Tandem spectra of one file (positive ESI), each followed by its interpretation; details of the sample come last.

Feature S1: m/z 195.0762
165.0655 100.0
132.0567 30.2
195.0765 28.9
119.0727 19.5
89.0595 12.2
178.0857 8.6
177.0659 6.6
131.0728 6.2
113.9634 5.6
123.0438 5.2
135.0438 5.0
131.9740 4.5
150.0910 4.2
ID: Composition C9H11N2O3+; not identified further. (p = 0.99). Retention 0.5 min.

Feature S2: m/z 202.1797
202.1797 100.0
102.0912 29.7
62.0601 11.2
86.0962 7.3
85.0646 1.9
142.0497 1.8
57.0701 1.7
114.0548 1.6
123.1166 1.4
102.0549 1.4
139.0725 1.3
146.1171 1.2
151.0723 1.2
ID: Level 3: C11H23NO2 | [M+H]+ | 4-Hydroxy-1-(2-hydroxyethyl)-2,2,6,6-tetramethylpiperidine or isomer | CC1(C)CC(O)CC(C)(C)N1CCO. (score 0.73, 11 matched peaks). Retention 0.5 min.

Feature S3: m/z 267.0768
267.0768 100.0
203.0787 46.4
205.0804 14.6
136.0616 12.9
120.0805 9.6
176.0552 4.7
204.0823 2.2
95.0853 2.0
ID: C10H16N2NaO3S+; most likely C10H16N2O3S as [M+Na]+. No structure assigned. This ion alone may not settle the call. (p = 0.92). Retention 0.5 min.

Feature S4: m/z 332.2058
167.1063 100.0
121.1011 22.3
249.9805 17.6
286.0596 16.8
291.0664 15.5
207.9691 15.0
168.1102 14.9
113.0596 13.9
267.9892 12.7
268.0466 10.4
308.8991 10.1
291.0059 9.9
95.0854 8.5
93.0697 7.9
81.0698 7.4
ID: C16H30NO6+; most likely C16H26O6 as [M+NH4]+. No structure assigned. (p = 0.96). Retention 1.1 min.

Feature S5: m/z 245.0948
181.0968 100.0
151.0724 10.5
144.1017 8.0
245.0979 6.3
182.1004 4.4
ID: C10H17N2O3S+; most likely C10H16N2O3S as [M+H]+. No structure assigned. Class: Carboxylic acids and derivatives. (p = 0.99). Retention 0.5 min.
Chance of each structure for C10H16N2O3S [M+H]+: Cyclo(L-Pro-OMet), C[S+]([O-])CCC1NC(=O)C2CCCN2C1=O: 0.34; none of these: 0.66

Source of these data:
Mass spectrometer: Q Exactive
Method: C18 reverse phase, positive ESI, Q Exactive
Run type: blank
Dataset: Chemical and Genetic Fungal Diversity
Accession: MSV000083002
